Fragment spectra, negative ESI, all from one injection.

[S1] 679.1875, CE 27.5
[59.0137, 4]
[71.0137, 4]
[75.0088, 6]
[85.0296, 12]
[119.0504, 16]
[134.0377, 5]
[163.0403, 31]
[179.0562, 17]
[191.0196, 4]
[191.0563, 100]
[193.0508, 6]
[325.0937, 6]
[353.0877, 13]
Likely formula C31H36O17 ([M-H]-, ion C31H35O17-). Likely class: Organooxygen compounds.
Assigned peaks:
353.0877 C16H17O9-
325.0937 C15H17O8-
193.0508 C10H9O4-
191.0563 C7H11O6-
191.0196 C6H7O7-
179.0562 C6H11O6-
163.0403 C9H7O3-
119.0504 C8H7O-
85.0296 C4H5O2-
75.0088 C2H3O3-
71.0137 C3H3O2-
59.0137 C2H3O2-

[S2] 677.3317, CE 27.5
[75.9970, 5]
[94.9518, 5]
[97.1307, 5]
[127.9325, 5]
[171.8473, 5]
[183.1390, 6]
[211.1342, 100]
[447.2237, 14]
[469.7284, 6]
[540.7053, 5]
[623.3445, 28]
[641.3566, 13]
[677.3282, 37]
Unknown.

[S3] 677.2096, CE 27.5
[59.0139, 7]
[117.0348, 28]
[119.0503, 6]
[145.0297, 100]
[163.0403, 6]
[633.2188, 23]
Likely formula C32H38O16 ([M-H]-, ion C32H37O16-).
Assigned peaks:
633.2188 C31H37O14- (loss of CO2)
163.0403 C9H7O3-
145.0297 C9H5O2-
119.0503 C8H7O-
117.0348 C8H5O-
59.0139 C2H3O2-

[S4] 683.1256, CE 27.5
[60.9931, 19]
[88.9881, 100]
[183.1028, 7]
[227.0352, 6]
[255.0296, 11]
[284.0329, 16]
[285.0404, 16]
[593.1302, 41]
Level 4: C32H28O17 | [M-H]-.
Assigned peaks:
593.1302 C30H25O13- (loss of C2H2O4)
285.0404 C15H9O6-
284.0329 C15H8O6-•
227.0352 C13H7O4-
183.1028 C10H15O3-
88.9881 C2HO4-
60.9931 CHO3-

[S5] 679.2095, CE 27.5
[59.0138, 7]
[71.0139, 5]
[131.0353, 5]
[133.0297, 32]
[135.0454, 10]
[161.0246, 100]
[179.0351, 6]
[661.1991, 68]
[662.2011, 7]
Likely formula C28H40O19 ([M-H]-, ion C28H39O19-).
Assigned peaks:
661.1991 C28H37O18- (loss of H2O)
179.0351 C9H7O4-
161.0246 C9H5O3-
135.0454 C8H7O2-
133.0297 C8H5O2-
131.0353 C5H7O4-
71.0139 C3H3O2-
59.0138 C2H3O2-

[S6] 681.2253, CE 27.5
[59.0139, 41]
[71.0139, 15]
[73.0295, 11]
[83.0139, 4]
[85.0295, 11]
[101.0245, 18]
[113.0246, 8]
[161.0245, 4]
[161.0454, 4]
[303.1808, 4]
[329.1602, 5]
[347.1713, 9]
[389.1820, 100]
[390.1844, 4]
Ion formula probably C28H41O19-.
Assigned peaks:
389.1820 C18H29O9-
347.1713 C16H27O8-
329.1602 C16H25O7-
303.1808 C15H27O6-
161.0454 C6H9O5-
161.0245 C9H5O3-
113.0246 C5H5O3-
101.0245 C4H5O3-
85.0295 C4H5O2-
83.0139 C4H3O2-
73.0295 C3H5O2-
71.0139 C3H3O2-
59.0139 C2H3O2-

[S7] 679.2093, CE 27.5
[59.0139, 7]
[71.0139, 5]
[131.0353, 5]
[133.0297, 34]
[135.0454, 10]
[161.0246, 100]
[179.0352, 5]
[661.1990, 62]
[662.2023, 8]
Likely formula C28H40O19 ([M-H]-, ion C28H39O19-).
Assigned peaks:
661.1990 C28H37O18- (loss of H2O)
179.0352 C9H7O4-
161.0246 C9H5O3-
135.0454 C8H7O2-
133.0297 C8H5O2-
131.0353 C5H7O4-
71.0139 C3H3O2-
59.0139 C2H3O2-

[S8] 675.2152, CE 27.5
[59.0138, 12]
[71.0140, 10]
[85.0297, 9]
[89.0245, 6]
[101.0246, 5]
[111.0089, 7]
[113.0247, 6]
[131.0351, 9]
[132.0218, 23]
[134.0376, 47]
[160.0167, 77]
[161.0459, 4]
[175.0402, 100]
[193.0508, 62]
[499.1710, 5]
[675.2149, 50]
Likely formula C29H40O18 ([M-H]-, ion C29H39O18-).
Assigned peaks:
675.2149 C29H39O18- precursor
193.0508 C10H9O4-
175.0402 C10H7O3-
161.0459 C6H9O5-
134.0376 C8H6O2-•
131.0351 C5H7O4-
113.0247 C5H5O3-
111.0089 C5H3O3-
101.0246 C4H5O3-
89.0245 C3H5O3-
85.0297 C4H5O2-
71.0140 C3H3O2-
59.0138 C2H3O2-

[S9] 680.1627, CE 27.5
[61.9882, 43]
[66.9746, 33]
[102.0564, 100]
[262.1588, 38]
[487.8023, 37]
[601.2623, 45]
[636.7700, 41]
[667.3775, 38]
No annotation.

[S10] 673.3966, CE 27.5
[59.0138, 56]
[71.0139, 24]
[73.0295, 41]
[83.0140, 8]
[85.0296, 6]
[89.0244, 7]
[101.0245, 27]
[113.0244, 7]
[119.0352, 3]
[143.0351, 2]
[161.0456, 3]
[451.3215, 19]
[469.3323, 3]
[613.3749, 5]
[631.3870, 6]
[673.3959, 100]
Likely formula C38H58O10 ([M-H]-, ion C38H57O10-).
Assigned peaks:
673.3959 C38H57O10- precursor
631.3870 C36H55O9- (loss of C2H2O)
613.3749 C36H53O8- (loss of C2H4O2)
469.3323 C30H45O4-
451.3215 C30H43O3-
161.0456 C6H9O5-
143.0351 C6H7O4-
119.0352 C4H7O4-
113.0244 C5H5O3-
101.0245 C4H5O3-
89.0244 C3H5O3-
85.0296 C4H5O2-
83.0140 C4H3O2-
73.0295 C3H5O2-
71.0139 C3H3O2-
59.0138 C2H3O2-

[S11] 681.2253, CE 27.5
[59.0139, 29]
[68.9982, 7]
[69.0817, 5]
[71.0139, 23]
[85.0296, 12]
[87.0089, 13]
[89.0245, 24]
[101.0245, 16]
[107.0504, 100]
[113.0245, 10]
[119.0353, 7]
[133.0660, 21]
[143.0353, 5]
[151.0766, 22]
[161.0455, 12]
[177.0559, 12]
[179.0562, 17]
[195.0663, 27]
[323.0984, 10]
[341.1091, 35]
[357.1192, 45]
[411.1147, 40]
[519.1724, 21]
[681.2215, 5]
Ion formula C28H41O19-; adduct and structure open.
Assigned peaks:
681.2215 C28H41O19- precursor
519.1724 C22H31O14-
411.1147 C15H23O13-
357.1192 C16H21O9-
341.1091 C12H21O11-
323.0984 C12H19O10-
195.0663 C10H11O4-
179.0562 C6H11O6-
177.0559 C10H9O3-
161.0455 C6H9O5-
151.0766 C9H11O2-
143.0353 C6H7O4-
133.0660 C9H9O-
119.0353 C4H7O4-
113.0245 C5H5O3-
107.0504 C7H7O-
101.0245 C4H5O3-
89.0245 C3H5O3-
87.0089 C3H3O3-
85.0296 C4H5O2-
71.0139 C3H3O2-
68.9982 C3HO2-
59.0139 C2H3O2-

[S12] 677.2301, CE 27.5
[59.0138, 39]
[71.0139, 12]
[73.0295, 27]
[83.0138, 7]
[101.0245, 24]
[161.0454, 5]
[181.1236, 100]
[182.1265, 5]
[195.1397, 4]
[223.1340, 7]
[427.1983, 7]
Ion formula probably C29H41O18-.
Assigned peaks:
427.1983 C21H31O9-
223.1340 C13H19O3-
195.1397 C12H19O2-
181.1236 C11H17O2-
161.0454 C6H9O5-
101.0245 C4H5O3-
83.0138 C4H3O2-
73.0295 C3H5O2-
71.0139 C3H3O2-
59.0138 C2H3O2-

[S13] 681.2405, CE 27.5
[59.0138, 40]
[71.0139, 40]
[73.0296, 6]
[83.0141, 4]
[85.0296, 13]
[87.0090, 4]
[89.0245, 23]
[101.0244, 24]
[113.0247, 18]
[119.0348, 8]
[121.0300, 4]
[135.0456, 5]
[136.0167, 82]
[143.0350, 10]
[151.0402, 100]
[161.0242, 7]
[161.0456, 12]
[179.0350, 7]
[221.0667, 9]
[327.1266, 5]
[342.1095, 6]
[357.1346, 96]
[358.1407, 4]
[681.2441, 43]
Likely formula C32H42O16 ([M-H]-, ion C32H41O16-). Likely class: Lignan glycosides.
Assigned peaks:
681.2441 C32H41O16- precursor
357.1346 C20H21O6-
221.0667 C8H13O7-
179.0350 C9H7O4-
161.0456 C6H9O5-
161.0242 C9H5O3-
151.0402 C8H7O3-
143.0350 C6H7O4-
136.0167 C7H4O3-•
135.0456 C8H7O2-
121.0300 C7H5O2-
119.0348 C4H7O4-
113.0247 C5H5O3-
101.0244 C4H5O3-
89.0245 C3H5O3-
87.0090 C3H3O3-
85.0296 C4H5O2-
83.0141 C4H3O2-
73.0296 C3H5O2-
71.0139 C3H3O2-
59.0138 C2H3O2-
Chance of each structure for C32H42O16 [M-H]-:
Pinoresinol diglucoside, COc1cc(C2OCC3C(c4ccc(OC5OC(CO)C(O)C(O)C5O)c(OC)c4)OCC23)ccc1OC1OC(CO)C(O)C(O)C1O, p=20%
COc1cc(C2OCC3C(c4ccc(OC5OC(CO)C(O)C(O)C5OC5OC(CO)C(O)C(O)C5O)c(OC)c4)OCC23)ccc1O, p=11%
other, p=69%

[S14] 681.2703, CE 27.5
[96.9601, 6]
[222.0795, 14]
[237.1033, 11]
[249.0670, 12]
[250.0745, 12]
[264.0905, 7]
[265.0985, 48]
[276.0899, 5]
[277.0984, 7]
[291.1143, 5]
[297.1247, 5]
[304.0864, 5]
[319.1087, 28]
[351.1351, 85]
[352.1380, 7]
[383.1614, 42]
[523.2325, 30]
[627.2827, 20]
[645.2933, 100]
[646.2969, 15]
Not annotated.

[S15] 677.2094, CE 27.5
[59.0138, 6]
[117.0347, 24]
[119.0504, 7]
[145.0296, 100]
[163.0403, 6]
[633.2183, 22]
Likely formula C32H38O16 ([M-H]-, ion C32H37O16-).
Assigned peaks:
633.2183 C31H37O14- (loss of CO2)
163.0403 C9H7O3-
145.0296 C9H5O2-
119.0504 C8H7O-
117.0347 C8H5O-
59.0138 C2H3O2-

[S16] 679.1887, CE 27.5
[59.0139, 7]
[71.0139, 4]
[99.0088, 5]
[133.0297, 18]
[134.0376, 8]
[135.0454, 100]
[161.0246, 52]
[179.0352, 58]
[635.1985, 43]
Likely formula C31H36O17 ([M-H]-, ion C31H35O17-). Likely class: Cinnamic acids and derivatives.
Assigned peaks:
635.1985 C30H35O15- (loss of CO2)
179.0352 C9H7O4-
161.0246 C9H5O3-
135.0454 C8H7O2-
133.0297 C8H5O2-
99.0088 C4H3O3-
71.0139 C3H3O2-
59.0139 C2H3O2-

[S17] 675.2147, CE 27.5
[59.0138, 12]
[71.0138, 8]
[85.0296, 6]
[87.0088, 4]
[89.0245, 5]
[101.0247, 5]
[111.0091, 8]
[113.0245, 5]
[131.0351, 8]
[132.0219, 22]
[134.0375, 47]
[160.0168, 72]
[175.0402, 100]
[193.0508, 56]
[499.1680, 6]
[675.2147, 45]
Likely formula C29H40O18 ([M-H]-, ion C29H39O18-).
Assigned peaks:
675.2147 C29H39O18- precursor
499.1680 C19H31O15-
193.0508 C10H9O4-
175.0402 C10H7O3-
134.0375 C8H6O2-•
131.0351 C5H7O4-
113.0245 C5H5O3-
111.0091 C5H3O3-
101.0247 C4H5O3-
89.0245 C3H5O3-
87.0088 C3H3O3-
85.0296 C4H5O2-
71.0138 C3H3O2-
59.0138 C2H3O2-

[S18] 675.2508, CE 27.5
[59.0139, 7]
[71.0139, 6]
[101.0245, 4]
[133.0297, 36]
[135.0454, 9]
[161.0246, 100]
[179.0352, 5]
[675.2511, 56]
Ion formula probably C30H43O17-.
Assigned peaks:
675.2511 C30H43O17- precursor
179.0352 C9H7O4-
161.0246 C9H5O3-
135.0454 C8H7O2-
133.0297 C8H5O2-
101.0245 C4H5O3-
71.0139 C3H3O2-
59.0139 C2H3O2-

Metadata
Source given for the study: Leonurus japonicus
Instrument: Q Exactive
Study: Reference metabolome of Leonurus japonicus, several tissues, redundant spectra removed
